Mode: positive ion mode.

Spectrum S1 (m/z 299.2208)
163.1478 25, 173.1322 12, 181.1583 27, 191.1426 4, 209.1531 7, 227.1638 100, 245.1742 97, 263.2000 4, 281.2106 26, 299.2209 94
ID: C17H31O4+; most likely C17H30O4 as [M+H]+. No structure assigned. Estimated probability 0.82. RT 17.3 min.
Peaks: m/z 299.2209 C17H31O4+ (precursor); m/z 281.2106 C17H29O3+ loss of H2O; m/z 263.2000 C17H27O2+ loss of 2 H2O; m/z 245.1742 C13H25O4+ loss of C4H6; m/z 227.1638 C13H23O3+ loss of C4H8O; m/z 209.1531 C13H21O2+ loss of C4H10O2; m/z 181.1583 C12H21O+; m/z 163.1478 C12H19+
Possible structures for C17H30O4 [M+H]+ (probability): 1,6-dioxacyclononadecane-7,19-dione, O=C1CCCCCCCCCCCC(=O)OCCCCO1, p=29%; 3-methyl-1,5-dioxacyclooctadecane-6,18-dione, CC1COC(=O)CCCCCCCCCCCC(=O)OC1, p=20%; not listed, p=51%

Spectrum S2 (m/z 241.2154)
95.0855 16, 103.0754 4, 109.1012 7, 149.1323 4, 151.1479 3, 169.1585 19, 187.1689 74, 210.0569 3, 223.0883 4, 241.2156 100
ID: The ion is C15H29O2+. Class: Fatty Acyls. Estimated probability 0.99. RT 17.4 min.
Peaks: m/z 241.2156 C15H29O2+ (precursor); m/z 187.1689 C11H23O2+ loss of C4H6; m/z 169.1585 C11H21O+ loss of C4H8O; m/z 151.1479 C11H19+ loss of C4H10O2; m/z 109.1012 C8H13+; m/z 103.0754 C5H11O2+; m/z 95.0855 C7H11+

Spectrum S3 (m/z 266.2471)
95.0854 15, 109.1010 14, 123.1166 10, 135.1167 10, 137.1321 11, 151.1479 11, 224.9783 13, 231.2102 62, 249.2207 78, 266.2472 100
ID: The ion is C17H32NO+. Estimated probability 0.96. RT 18.5 min.
Peaks: m/z 266.2472 C17H32NO+ (precursor); m/z 249.2207 C17H29O+ loss of NH3; m/z 231.2102 C17H27+ loss of H2O + NH3; m/z 151.1479 C11H19+; m/z 137.1321 C10H17+; m/z 135.1167 C10H15+; m/z 123.1166 C9H15+; m/z 109.1010 C8H13+; m/z 95.0854 C7H11+

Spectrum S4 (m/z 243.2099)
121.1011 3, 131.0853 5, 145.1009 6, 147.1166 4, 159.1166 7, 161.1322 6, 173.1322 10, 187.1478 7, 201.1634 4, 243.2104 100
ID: The ion is C18H27+. Estimated probability 1.00. RT 18.8 min.
Peaks: m/z 243.2104 C18H27+ (precursor); m/z 201.1634 C15H21+ loss of C3H6; m/z 187.1478 C14H19+ loss of C4H8; m/z 173.1322 C13H17+ loss of C5H10; m/z 161.1322 C12H17+ loss of C6H10; m/z 159.1166 C12H15+ loss of C6H12; m/z 147.1166 C11H15+ loss of C7H12; m/z 145.1009 C11H13+ loss of C7H14; m/z 131.0853 C10H11+; m/z 121.1011 C9H13+
Possible structures (probability): CC(=CCO)C1=CC2=C(CCCC1)CCCC2(C)C as [M+H-H2O]+, p=6%; CC1=CCC2(O)C(C)(C)C3CC1C2(C)CC3=C(C)C as [M+H-H2O]+, p=4%; C=C1C=C2CCC3CCCC2(C3C)C2C1C2(C)C as [M+H]+, p=3%; not listed, p=87%

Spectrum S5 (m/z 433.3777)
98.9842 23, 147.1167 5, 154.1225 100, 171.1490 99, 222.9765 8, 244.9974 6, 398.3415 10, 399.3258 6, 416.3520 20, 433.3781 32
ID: Best ion formula, uncertain: C27H49N2O2+. Estimated probability 0.89. RT 19.4 min.
Peaks: m/z 433.3781 C27H49N2O2+ (precursor); m/z 416.3520 C27H46NO2+ loss of NH3; m/z 398.3415 C27H44NO+ loss of H2O + NH3; m/z 171.1490 C9H19N2O+; m/z 154.1225 C9H16NO+; m/z 147.1167 C11H15+

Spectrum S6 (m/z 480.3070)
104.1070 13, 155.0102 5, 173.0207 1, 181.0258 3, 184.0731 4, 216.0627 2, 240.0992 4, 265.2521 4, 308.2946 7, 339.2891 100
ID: lysophosphatidylethanolamine; LPE 18:1; C23H46NO7P; [M+H]+. RT 19.4 min.
Peaks: m/z 339.2891 C21H39O3+; m/z 308.2946 C20H38NO+; m/z 240.0992 C8H19NO5P+; m/z 155.0102 C3H8O5P+

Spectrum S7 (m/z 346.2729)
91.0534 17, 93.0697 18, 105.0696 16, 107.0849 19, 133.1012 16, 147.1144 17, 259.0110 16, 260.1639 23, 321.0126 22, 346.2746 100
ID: The ion is C22H36NO2+. Estimated probability 0.97. RT 20.0 min.
Peaks: m/z 346.2746 C22H36NO2+ (precursor); m/z 260.1639 C16H22NO2+ loss of C6H14; m/z 133.1012 C10H13+; m/z 107.0849 C8H11+; m/z 105.0696 C8H9+; m/z 93.0697 C7H9+; m/z 91.0534 C7H7+
Possible structures for C22H35NO2 [M+H]+ (probability): CC12CCC(O)CC1=CCC1C2CCC2(C)C1CCC2(O)CN1CC1, p=10%; Himbacine, CC1OC(=O)C2CC3CCCCC3C(C=CC3CCCC(C)N3C)C12, p=10%; CC(CC1CCC2C3CC=C4CC(O)CCC4(C)C3CCC12C)=NO, p=6%; not listed, p=74%

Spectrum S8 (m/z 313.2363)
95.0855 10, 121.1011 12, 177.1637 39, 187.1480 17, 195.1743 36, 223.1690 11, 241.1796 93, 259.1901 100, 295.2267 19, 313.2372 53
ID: Best ion formula, uncertain: C18H33O4+. Estimated probability 0.67. RT 20.1 min.
Peaks: m/z 313.2372 C18H33O4+ (precursor); m/z 295.2267 C18H31O3+ loss of H2O; m/z 259.1901 C14H27O4+ loss of C4H6; m/z 241.1796 C14H25O3+ loss of C4H8O; m/z 223.1690 C14H23O2+ loss of C4H10O2; m/z 195.1743 C13H23O+; m/z 177.1637 C13H21+; m/z 121.1011 C9H13+; m/z 95.0855 C7H11+
Possible structures for C18H32O4 [M+H]+ (probability): 1,6-dioxacycloicosane-7,20-dione, O=C1CCCCCCCCCCCCC(=O)OCCCCO1, p=38%; not listed, p=62%

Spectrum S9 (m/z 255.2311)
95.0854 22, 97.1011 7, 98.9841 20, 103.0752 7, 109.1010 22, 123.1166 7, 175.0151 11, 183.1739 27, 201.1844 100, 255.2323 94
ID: The ion is C16H31O2+. Estimated probability 0.99. RT 20.3 min.
Peaks: m/z 255.2323 C16H31O2+ (precursor); m/z 201.1844 C12H25O2+ loss of C4H6; m/z 183.1739 C12H23O+ loss of C4H8O; m/z 123.1166 C9H15+; m/z 109.1010 C8H13+; m/z 103.0752 C5H11O2+; m/z 97.1011 C7H13+; m/z 95.0854 C7H11+

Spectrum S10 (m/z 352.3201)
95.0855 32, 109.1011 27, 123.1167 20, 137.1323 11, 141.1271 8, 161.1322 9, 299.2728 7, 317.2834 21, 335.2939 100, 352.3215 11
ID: The ion is C22H42NO2+. Estimated probability 0.99. RT 20.3 min.
Peaks: m/z 352.3215 C22H42NO2+ (precursor); m/z 335.2939 C22H39O2+ loss of NH3; m/z 317.2834 C22H37O+ loss of H2O + NH3; m/z 299.2728 C22H35+ loss of 2 H2O + NH3; m/z 161.1322 C12H17+; m/z 141.1271 C9H17O+; m/z 137.1323 C10H17+; m/z 123.1167 C9H15+; m/z 109.1011 C8H13+; m/z 95.0855 C7H11+

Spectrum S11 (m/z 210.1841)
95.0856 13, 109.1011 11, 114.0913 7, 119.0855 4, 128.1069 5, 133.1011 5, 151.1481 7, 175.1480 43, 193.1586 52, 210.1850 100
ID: The ion is C13H24NO+. Estimated probability 0.99. RT 20.6 min.
Peaks: m/z 210.1850 C13H24NO+ (precursor); m/z 193.1586 C13H21O+ loss of NH3; m/z 175.1480 C13H19+ loss of H2O + NH3; m/z 151.1481 C11H19+ loss of C2H5NO; m/z 133.1011 C10H13+ loss of C3H11NO; m/z 128.1069 C7H14NO+ loss of C6H10; m/z 114.0913 C6H12NO+ loss of C7H12; m/z 109.1011 C8H13+; m/z 95.0856 C7H11+

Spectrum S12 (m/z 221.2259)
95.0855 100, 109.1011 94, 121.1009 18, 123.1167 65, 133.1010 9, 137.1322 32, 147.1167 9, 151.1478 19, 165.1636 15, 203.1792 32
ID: The ion is C16H29+. Estimated probability 0.99. RT 21.0 min.
Peaks: m/z 165.1636 C12H21+ loss of C4H8; m/z 151.1478 C11H19+ loss of C5H10; m/z 137.1322 C10H17+ loss of C6H12; m/z 123.1167 C9H15+ loss of C7H14; m/z 121.1009 C9H13+; m/z 109.1011 C8H13+; m/z 95.0855 C7H11+

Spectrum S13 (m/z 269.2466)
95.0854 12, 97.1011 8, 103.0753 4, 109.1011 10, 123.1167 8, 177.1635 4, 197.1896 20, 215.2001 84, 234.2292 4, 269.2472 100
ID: The ion is C17H33O2+. Estimated probability 0.99. RT 22.7 min.
Peaks: m/z 269.2472 C17H33O2+ (precursor); m/z 215.2001 C13H27O2+ loss of C4H6; m/z 197.1896 C13H25O+ loss of C4H8O; m/z 123.1167 C9H15+; m/z 109.1011 C8H13+; m/z 103.0753 C5H11O2+; m/z 97.1011 C7H13+; m/z 95.0854 C7H11+

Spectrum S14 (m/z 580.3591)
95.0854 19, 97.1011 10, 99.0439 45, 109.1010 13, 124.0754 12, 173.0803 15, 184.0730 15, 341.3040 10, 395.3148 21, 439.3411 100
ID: The ion is C28H55NO9P+. Estimated probability 0.99. RT 23.5 min.
Peaks: m/z 439.3411 C26H47O5+; m/z 395.3148 C24H43O4+; m/z 341.3040 C21H41O3+; m/z 184.0730 C5H15NO4P+; m/z 173.0803 C8H13O4+; m/z 124.0754 C7H10NO+; m/z 109.1010 C8H13+; m/z 99.0439 C5H7O2+; m/z 97.1011 C7H13+; m/z 95.0854 C7H11+

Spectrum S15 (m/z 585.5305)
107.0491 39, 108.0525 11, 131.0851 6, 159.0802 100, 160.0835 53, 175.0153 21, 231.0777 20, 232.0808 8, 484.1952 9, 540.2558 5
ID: The ion is C36H70N2NaO2+. Another ion of the same compound would help confirm this. Estimated probability 0.98. RT 23.8 min.
Peaks: m/z 159.0802 C11H11O+; m/z 131.0851 C10H11+; m/z 107.0491 C7H7O+

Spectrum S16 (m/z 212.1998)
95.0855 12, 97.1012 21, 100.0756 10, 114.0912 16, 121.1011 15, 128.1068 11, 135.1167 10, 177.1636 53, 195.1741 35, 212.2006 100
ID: The ion is C13H26NO+. Estimated probability 0.99. RT 23.8 min.
Peaks: m/z 212.2006 C13H26NO+ (precursor); m/z 195.1741 C13H23O+ loss of NH3; m/z 177.1636 C13H21+ loss of H2O + NH3; m/z 135.1167 C10H15+ loss of C3H11NO; m/z 128.1068 C7H14NO+ loss of C6H12; m/z 114.0912 C6H12NO+ loss of C7H14; m/z 100.0756 C5H10NO+; m/z 97.1012 C7H13+; m/z 95.0855 C7H11+

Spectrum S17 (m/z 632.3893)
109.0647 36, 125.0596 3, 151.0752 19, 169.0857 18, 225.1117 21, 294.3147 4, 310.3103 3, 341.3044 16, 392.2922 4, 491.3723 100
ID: The ion is C32H59NO9P+. Estimated probability 0.92. RT 24.7 min.
Peaks: m/z 491.3723 C30H51O5+; m/z 341.3044 C21H41O3+; m/z 225.1117 C12H17O4+; m/z 169.0857 C9H13O3+; m/z 151.0752 C9H11O2+; m/z 109.0647 C7H9O+

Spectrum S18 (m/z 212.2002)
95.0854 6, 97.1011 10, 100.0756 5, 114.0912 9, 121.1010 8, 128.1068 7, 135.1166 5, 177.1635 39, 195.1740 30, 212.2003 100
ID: The ion is C13H26NO+. Estimated probability 0.99. RT 25.1 min.
Peaks: m/z 212.2003 C13H26NO+ (precursor); m/z 195.1740 C13H23O+ loss of NH3; m/z 177.1635 C13H21+ loss of H2O + NH3; m/z 135.1166 C10H15+ loss of C3H11NO; m/z 128.1068 C7H14NO+ loss of C6H12; m/z 114.0912 C6H12NO+ loss of C7H14; m/z 100.0756 C5H10NO+; m/z 97.1011 C7H13+; m/z 95.0854 C7H11+

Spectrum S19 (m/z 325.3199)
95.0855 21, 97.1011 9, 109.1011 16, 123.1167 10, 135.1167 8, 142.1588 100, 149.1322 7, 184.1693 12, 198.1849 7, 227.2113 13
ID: The ion is C20H41N2O+. Estimated probability 0.96. RT 25.3 min.
Peaks: m/z 227.2113 C13H27N2O+ loss of C7H14; m/z 198.1849 C12H24NO+; m/z 184.1693 C11H22NO+; m/z 149.1322 C11H17+; m/z 142.1588 C9H20N+; m/z 135.1167 C10H15+; m/z 123.1167 C9H15+; m/z 109.1011 C8H13+; m/z 97.1011 C7H13+; m/z 95.0855 C7H11+

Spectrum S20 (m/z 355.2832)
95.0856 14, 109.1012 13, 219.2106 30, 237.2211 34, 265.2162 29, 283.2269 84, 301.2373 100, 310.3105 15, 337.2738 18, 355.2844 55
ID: The ion is C21H39O4+. Estimated probability 0.96. RT 27.7 min.
Peaks: m/z 355.2844 C21H39O4+ (precursor); m/z 337.2738 C21H37O3+ loss of H2O; m/z 301.2373 C17H33O4+ loss of C4H6; m/z 283.2269 C17H31O3+ loss of C4H8O; m/z 265.2162 C17H29O2+ loss of C4H10O2; m/z 237.2211 C16H29O+; m/z 219.2106 C16H27+; m/z 109.1012 C8H13+; m/z 95.0856 C7H11+
Possible structures for C21H38O4 [M+H]+ (probability): 1,6-dioxacyclotricosane-7,23-dione, O=C1CCCCCCCCCCCCCCCC(=O)OCCCCO1, p=25%; not listed, p=75%

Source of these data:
Sample origin: Mus musculus
Instrument: LTQ Orbitrap Velos
Study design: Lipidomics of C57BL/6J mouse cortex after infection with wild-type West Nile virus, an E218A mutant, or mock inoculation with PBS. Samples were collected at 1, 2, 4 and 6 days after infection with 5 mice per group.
Time: 1 days
Strain: C57BL/6J
Treatment: mock (PBS)
Material: brain cortex
Extract: MPLEx chloroform/methanol, lipid phase
Method: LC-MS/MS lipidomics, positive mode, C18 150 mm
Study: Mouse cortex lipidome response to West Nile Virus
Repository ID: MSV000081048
